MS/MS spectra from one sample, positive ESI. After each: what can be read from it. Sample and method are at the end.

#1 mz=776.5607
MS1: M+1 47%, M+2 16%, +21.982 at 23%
	(79.055 849) C6H7+
	(81.071 673) C6H9+
	(83.086 262)
	(86.097 487) C5H12N+
	(91.055 702) C7H7+
	(93.070 691) C7H9+
	(95.086 648) C7H11+
	(105.070 482) C8H9+
	(107.086 518) C8H11+
	(109.101 323)
	(117.070 307)
	(119.086 572) C9H11+
	(121.101 426) C9H13+
	(125.000 263)
	(131.086 475) C10H11+
	(133.101 405) C10H13+
	(145.101 279)
	(146.982 464)
	(147.117 251)
	(184.074 9999) C5H15NO4P+
	(185.077 2441)
	(186.078 1005)
	(294.315 539)
	(307.300 387)
	(385.274 7612) C18H42O6P+
	(392.292 2595)
	(593.530 247)
	(717.522 250)
Interpretation: Ion formula C45H79NO7P+; adduct and structure open. Confidence 0.99. RT = 10.1 min Energy setting: 25.

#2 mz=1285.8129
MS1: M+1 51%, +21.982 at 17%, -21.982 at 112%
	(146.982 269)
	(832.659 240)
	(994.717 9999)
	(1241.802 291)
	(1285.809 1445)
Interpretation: Likely formula C65H118N2O21 ([M+Na]+, ion C65H118N2NaO21+). This ion alone may not settle the call. Confidence 0.91. RT = 9.9 min Energy setting: 25.

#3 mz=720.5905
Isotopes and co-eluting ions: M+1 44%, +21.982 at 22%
	(86.097 363)
	(184.074 9999) C5H15NO4P+
	(720.590 331) C40H83NO7P+ precursor
Interpretation: Ion formula C40H83NO7P+; adduct and structure open. Confidence 1.00. RT = 10.2 min Energy setting: 25.

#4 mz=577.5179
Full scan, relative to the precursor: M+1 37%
	(79.055 182) C6H7+
	(81.071 2607) C6H9+
	(83.086 2391) C6H11+
	(85.066 124)
	(85.102 1568) C6H13+
	(93.071 358) C7H9+
	(95.086 3130) C7H11+
	(97.102 1684) C7H13+
	(107.086 438) C8H11+
	(109.102 2037) C8H13+
	(111.117 750) C8H15+
	(121.102 1095) C9H13+
	(123.117 928) C9H15+
	(125.133 272) C9H17+
	(127.113 127) C8H15O+
	(135.117 1033) C10H15+
	(137.133 584) C10H17+
	(149.133 455) C11H17+
	(151.148 273)
	(153.128 198) C10H17O+
	(163.149 146) C12H19+
	(165.164 172) C12H21+
	(237.221 142)
	(239.237 727) C16H31O+
	(247.243 387) C18H31+
	(265.253 955)
	(308.294 431)
	(577.520 9999) C37H69O4+ precursor
Interpretation: Ion formula C37H69O4+; adduct and structure open. Likely class: Glycerolipids. Confidence 1.00. RT = 9.8 min Energy setting: 25.

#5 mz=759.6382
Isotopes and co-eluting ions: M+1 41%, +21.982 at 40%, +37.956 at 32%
	(86.097 303)
	(184.073 9999) C5H15NO4P+
	(618.552 230)
Interpretation: Lipid: SM 38:1;O2 (C43H87N2O6P, [M+H]+). RT = 10.6 min Energy setting: 25.

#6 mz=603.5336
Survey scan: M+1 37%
	(79.055 496) C6H7+
	(81.071 3044) C6H9+
	(83.086 3249) C6H11+
	(85.065 194) C5H9O+
	(85.102 338) C6H13+
	(93.070 984) C7H9+
	(95.086 3964) C7H11+
	(97.065 189) C6H9O+
	(97.102 2468) C7H13+
	(107.086 878) C8H11+
	(109.102 2391) C8H13+
	(111.081 218) C7H11O+
	(111.117 1284) C8H15+
	(121.101 2369) C9H13+
	(123.117 859) C9H15+
	(125.133 181) C9H17+
	(127.112 180) C8H15O+
	(135.117 2356) C10H15+
	(137.133 388) C10H17+
	(139.112 156)
	(149.133 1246) C11H17+
	(151.148 392) C11H19+
	(153.128 405) C10H17O+
	(163.148 416) C12H19+
	(165.164 401) C12H21+
	(247.242 864)
	(265.253 2578)
	(603.535 9999) C39H71O4+ precursor
Interpretation: Ion formula C39H71O4+; adduct and structure open. Confidence 1.00. RT = 9.9 min Energy setting: 25.

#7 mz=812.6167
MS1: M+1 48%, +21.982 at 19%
	(86.097 410) C5H12N+
	(184.074 9999) C5H15NO4P+
	(207.999 236)
Interpretation: [M+H]+ of PC 38:3, C46H86NO8P (rule-based lipid annotation). RT = 9.8 min Energy setting: 25.

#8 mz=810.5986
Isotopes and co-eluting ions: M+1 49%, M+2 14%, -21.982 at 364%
	(81.071 226)
	(86.097 3171) C5H12N+
	(90.067 239)
	(95.086 285)
	(109.102 220)
	(146.982 9999) C2H5NaO4P+
	(467.255 313)
	(605.551 2438) C37H74NaO4+
	(627.532 6225)
	(751.524 3952)
	(810.598 4296) C44H86NNaO8P+ precursor
Interpretation: [M+Na]+ of PC 36:1, C44H86NO8P. This ion alone may not settle the call. Confidence 0.92. RT = 10.6 min Energy setting: 25.

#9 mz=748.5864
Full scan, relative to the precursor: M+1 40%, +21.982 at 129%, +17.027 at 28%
	(86.097 464) C5H12N+
	(184.074 9999) C5H15NO4P+
	(748.578 230)
Interpretation: Level 3: PC 33:0 | C41H82NO8P | [M+H]+. Sum composition; the individual chains are not resolved. RT = 9.8 min Energy setting: 25.

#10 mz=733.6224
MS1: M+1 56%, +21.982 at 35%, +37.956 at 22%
	(86.097 358)
	(184.074 9999) C5H15NO4P+
	(185.077 492)
Interpretation: Likely formula C41H85N2O6P ([M+H]+, ion C41H86N2O6P+). Confidence 1.00. RT = 9.8 min Energy setting: 25.

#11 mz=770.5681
	(86.097 551) C5H12N+
	(146.982 630)
	(184.074 9999) C5H15NO4P+
	(629.550 959)
Interpretation: Ion formula C43H81NO8P+; adduct and structure open. Likely class: Glycerophospholipids. Confidence 1.00. RT = 10.1 min Energy setting: 25.

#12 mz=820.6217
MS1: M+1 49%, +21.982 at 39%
	(86.097 519) C5H12N+
	(167.980 870)
	(184.074 9999) C5H15NO4P+
	(185.990 274)
	(777.479 258)
Interpretation: Lipid: PC O-40:6 (C48H86NO7P, [M+H]+). RT = 10.0 min Energy setting: 25.

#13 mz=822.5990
	(86.097 1106) C5H12N+
	(146.982 1974) C2H5NaO4P+
	(167.979 247)
	(184.074 9999)
	(617.553 420) C40H73O4+
	(639.534 1380)
	(763.524 774)
Interpretation: Ion formula C45H86NNaO8P+; adduct and structure open. This ion alone may not settle the call. Confidence 0.98. RT = 10.2 min Energy setting: 25.

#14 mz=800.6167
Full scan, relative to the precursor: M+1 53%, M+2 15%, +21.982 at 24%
	(86.097 460) C5H12N+
	(184.074 9999) C5H15NO4P+
	(800.626 279) C45H87NO8P+ precursor
Interpretation: Likely formula C45H86NO8P ([M+H]+, ion C45H87NO8P+). Likely class: Glycerophospholipids. Confidence 0.98. RT = 10.2 min Energy setting: 25.

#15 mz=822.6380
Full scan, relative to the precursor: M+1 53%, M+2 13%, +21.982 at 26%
	(86.097 1023) C5H12N+
	(146.982 1948)
	(167.980 215)
	(184.074 9999) C5H15NO4P+
	(617.553 450) C40H73O4+
	(639.533 1352)
	(763.526 774)
Interpretation: Likely formula C48H88NO7P ([M+H]+, ion C48H89NO7P+). Confidence 0.96. RT = 10.2 min Energy setting: 25.

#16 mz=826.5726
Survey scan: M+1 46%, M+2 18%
	(86.097 3828) C5H12N+
	(162.956 9999) C2H5KO4P+
	(184.074 3518)
	(605.550 608)
	(643.503 518)
	(767.499 6503)
	(826.571 3950) C44H86KNO8P+ precursor
Interpretation: [M+K]+ of PC 36:1, C44H86NO8P. This ion alone may not settle the call. Confidence 0.92. RT = 10.7 min Energy setting: 25.

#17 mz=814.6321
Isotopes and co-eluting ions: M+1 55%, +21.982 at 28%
	(86.097 403) C5H12N+
	(184.073 9999) C5H15NO4P+
	(814.633 377) C46H89NO8P+ precursor
Interpretation: Likely formula C46H88NO8P ([M+H]+, ion C46H89NO8P+). Likely class: Glycerophospholipids. Confidence 0.96. RT = 10.6 min Energy setting: 25.

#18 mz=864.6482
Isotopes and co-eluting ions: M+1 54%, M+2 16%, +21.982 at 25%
	(86.097 566) C5H12N+
	(125.000 212)
	(184.073 9999) C5H15NO4P+
	(796.520 1004)
	(864.639 204)
Interpretation: PC 42:5, C50H90NO8P, [M+H]+; phosphatidylcholine by its class-specific fragments. RT = 10.5 min Energy setting: 25.

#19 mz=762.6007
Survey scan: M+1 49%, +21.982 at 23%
	(86.097 356)
	(184.073 9999) C5H15NO4P+
	(762.600 335) C42H85NO8P+ precursor
Interpretation: [M+H]+ of PC 34:0, C42H84NO8P. Confidence 0.93. RT = 10.6 min Energy setting: 25.

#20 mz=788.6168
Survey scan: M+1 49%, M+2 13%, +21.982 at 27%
	(86.097 410) C5H12N+
	(184.073 9999) C5H15NO4P+
	(788.617 371) C44H87NO8P+ precursor
Interpretation: Likely formula C44H86NO8P ([M+H]+, ion C44H87NO8P+). Likely class: Glycerophospholipids. Confidence 0.99. RT = 10.6 min Energy setting: 25.

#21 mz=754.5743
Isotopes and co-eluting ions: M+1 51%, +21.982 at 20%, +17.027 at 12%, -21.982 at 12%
	(81.071 230)
	(85.102 1529) C6H13+
	(86.097 456) C5H12N+
	(99.117 226)
	(146.983 294)
	(184.074 9999) C5H15NO4P+
	(185.077 1354)
	(365.306 253)
	(613.557 3225) C41H73O3+
	(695.487 219)
Interpretation: Ion formula C43H81NO7P+; adduct and structure open. Confidence 0.92. RT = 10.7 min Energy setting: 25.

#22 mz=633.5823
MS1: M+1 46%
	(81.071 2018) C6H9+
	(83.086 1848) C6H11+
	(85.102 1632) C6H13+
	(95.086 3645) C7H11+
	(97.102 2035) C7H13+
	(107.086 350) C8H11+
	(109.102 2469) C8H13+
	(111.118 640) C8H15+
	(121.101 508) C9H13+
	(123.117 1166) C9H15+
	(135.117 368) C10H15+
	(137.133 389) C10H17+
	(149.133 229) C11H17+
	(179.179 261) C13H23+
	(198.032 265)
	(201.034 218)
	(267.268 395)
	(275.274 273) C20H35+
	(293.285 1426) C20H37O+
	(345.331 247)
	(599.712 322)
	(633.582 9999) C41H77O4+ precursor
Interpretation: Likely formula C41H78O5 ([M+H-H2O]+, ion C41H77O4+). Confidence 0.92. RT = 10.2 min Energy setting: 25.

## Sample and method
Species: Homo sapiens
Instrument: Thermo Q Exactive Orbitrap
Sample: blank or medium control
Sample: medium: DMEM with 10% fetal bovine serum; material: renal cancer cells; strain: RCC4; genotype: control shRNA (shNC); extract: methanol-chloroform lipid extraction; method: positive ion mode
Dataset: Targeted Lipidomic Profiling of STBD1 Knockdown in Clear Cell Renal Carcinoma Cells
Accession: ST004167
